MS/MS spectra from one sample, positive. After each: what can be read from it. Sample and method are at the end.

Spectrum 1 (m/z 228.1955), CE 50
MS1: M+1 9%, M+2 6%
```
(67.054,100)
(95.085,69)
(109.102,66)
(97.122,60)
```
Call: Ion formula C13H26NO2+; adduct and structure open. Estimated probability 0.99. Observed at 4.0 min.
Peak formulas, by exact mass: 109.102 C8H13+ | 95.085 C7H11+ | 67.054 C5H7+

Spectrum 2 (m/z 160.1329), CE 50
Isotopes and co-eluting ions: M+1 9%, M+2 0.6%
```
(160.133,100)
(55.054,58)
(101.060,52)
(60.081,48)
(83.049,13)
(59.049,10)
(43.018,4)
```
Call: Ion formula C8H18NO2+; adduct and structure open. Estimated probability 1.00. Observed at 4.0 min.
Peak formulas, by exact mass: 160.133 C8H18NO2+ precursor | 101.060 C5H9O2+ loss of C3H9N | 83.049 C5H7O+ loss of C3H11NO | 60.081 C3H10N+ | 59.049 C3H7O+ | 55.054 C4H7+ | 43.018 C2H3O+

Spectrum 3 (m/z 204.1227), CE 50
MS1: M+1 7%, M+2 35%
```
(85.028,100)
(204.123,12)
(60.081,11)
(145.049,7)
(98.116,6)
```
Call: Ion formula C9H18NO4+; adduct and structure open. Likely class: Carboxylic acids and derivatives. Estimated probability 1.00. Observed at 4.0 min.
Peak formulas, by exact mass: 204.123 C9H18NO4+ precursor | 145.049 C6H9O4+ loss of C3H9N | 85.028 C4H5O2+ | 60.081 C3H10N+

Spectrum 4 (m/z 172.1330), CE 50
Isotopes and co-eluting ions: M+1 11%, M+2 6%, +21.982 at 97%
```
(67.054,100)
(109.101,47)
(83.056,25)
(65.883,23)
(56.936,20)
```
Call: Ion formula C9H18NO2+; adduct and structure open. Estimated probability 0.99. Observed at 3.9 min.
Peak formulas, by exact mass: 109.101 C8H13+ loss of CH5NO2 | 67.054 C5H7+

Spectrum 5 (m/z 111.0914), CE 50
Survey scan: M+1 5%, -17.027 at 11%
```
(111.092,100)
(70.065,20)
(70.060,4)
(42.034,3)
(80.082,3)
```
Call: Ion formula C6H11N2+; adduct and structure open. Estimated probability 0.99. Observed at 4.0 min.
Peak formulas, by exact mass: 111.092 C6H11N2+ precursor | 70.065 C4H8N+ loss of C2H3N | 42.034 C2H4N+ loss of C4H7N

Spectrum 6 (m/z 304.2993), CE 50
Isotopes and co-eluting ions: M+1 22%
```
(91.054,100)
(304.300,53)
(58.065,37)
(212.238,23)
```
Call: Ion formula C21H38N+; adduct and structure open. Likely class: Benzene and substituted derivatives. Estimated probability 1.00. Observed at 4.0 min.
Peak formulas, by exact mass: 304.300 C21H38N+ precursor | 212.238 C14H30N+ loss of C7H8 | 91.054 C7H7+ | 58.065 C3H8N+

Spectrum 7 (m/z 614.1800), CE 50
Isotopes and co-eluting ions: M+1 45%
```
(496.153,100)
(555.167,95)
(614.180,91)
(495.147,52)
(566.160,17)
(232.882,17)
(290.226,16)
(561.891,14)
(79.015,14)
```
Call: No annotation. Observed at 4.0 min.

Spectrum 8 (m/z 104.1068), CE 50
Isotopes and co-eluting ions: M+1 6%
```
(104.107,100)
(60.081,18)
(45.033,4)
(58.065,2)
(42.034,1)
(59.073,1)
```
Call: Best structure, with high confidence: Choline, C[N+](C)(C)CCO (C5H14NO, [M]+). Likely class: Organonitrogen compounds. Estimated probability 0.94. Observed at 4.0 min.
Peak formulas, by exact mass: 104.107 C5H14NO+ precursor | 60.081 C3H10N+ protonated trimethylamine | 58.065 C3H8N+ dimethyliminium | 45.033 C2H5O+ loss of C3H9N | 42.034 C2H4N+ loss of C3H10O
Ranked candidates for C5H14NO [M]+: Choline, C[N+](C)(C)CCO, p=0.94 | none of these, p=0.06

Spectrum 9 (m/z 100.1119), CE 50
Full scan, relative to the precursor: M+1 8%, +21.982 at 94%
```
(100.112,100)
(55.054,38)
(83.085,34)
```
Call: Ion formula C6H14N+; adduct and structure open. Estimated probability 1.00. Observed at 4.0 min.
Peak formulas, by exact mass: 100.112 C6H14N+ precursor | 83.085 C6H11+ loss of NH3 | 55.054 C4H7+ loss of C2H7N

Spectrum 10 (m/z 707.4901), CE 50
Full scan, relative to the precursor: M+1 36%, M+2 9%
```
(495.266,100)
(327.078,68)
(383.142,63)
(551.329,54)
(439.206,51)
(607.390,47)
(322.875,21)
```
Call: Level 4: C43H60FN8+. Observed at 4.0 min.
Peak formulas, by exact mass: 607.390 C38H48FN6+ | 551.329 C34H40FN6+ | 495.266 C30H32FN6+ | 383.142 C22H16FN6+

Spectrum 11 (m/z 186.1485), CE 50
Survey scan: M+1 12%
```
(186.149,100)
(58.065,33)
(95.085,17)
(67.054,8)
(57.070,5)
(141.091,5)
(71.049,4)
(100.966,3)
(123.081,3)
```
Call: Ion formula C10H20NO2+; adduct and structure open. Estimated probability 1.00. Observed at 4.0 min.
Peak formulas, by exact mass: 186.149 C10H20NO2+ precursor | 141.091 C8H13O2+ loss of C2H7N | 123.081 C8H11O+ loss of C2H9NO | 95.085 C7H11+ loss of C3H9NO2 | 71.049 C4H7O+ | 67.054 C5H7+ | 58.065 C3H8N+ | 57.070 C4H9+

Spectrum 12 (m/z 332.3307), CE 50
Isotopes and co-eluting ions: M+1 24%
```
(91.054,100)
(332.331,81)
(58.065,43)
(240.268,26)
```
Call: Benzyl-dimethyl-tetradecylammonium, CCCCCCCCCCCCCC[N+](C)(C)Cc1ccccc1 or a close isomer (C23H42N, [M]+). Likely class: Benzene and substituted derivatives. Estimated probability 0.97. Observed at 4.0 min.
Peak formulas, by exact mass: 332.331 C23H42N+ precursor | 240.268 C16H34N+ loss of C7H8 | 91.054 C7H7+ | 58.065 C3H8N+
Ranked candidates for C23H42N [M]+: Benzyl-dimethyl-tetradecylammonium, CCCCCCCCCCCCCC[N+](C)(C)Cc1ccccc1, p=0.97 | none of these, p=0.03

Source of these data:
Organism: Homo sapiens (uninfected)
MS platform: Thermo Orbitrap Exploris 240
Treatment: vehicle (DMSO)
Time: 8 h
Material: red blood cells
Health: uninfected
Run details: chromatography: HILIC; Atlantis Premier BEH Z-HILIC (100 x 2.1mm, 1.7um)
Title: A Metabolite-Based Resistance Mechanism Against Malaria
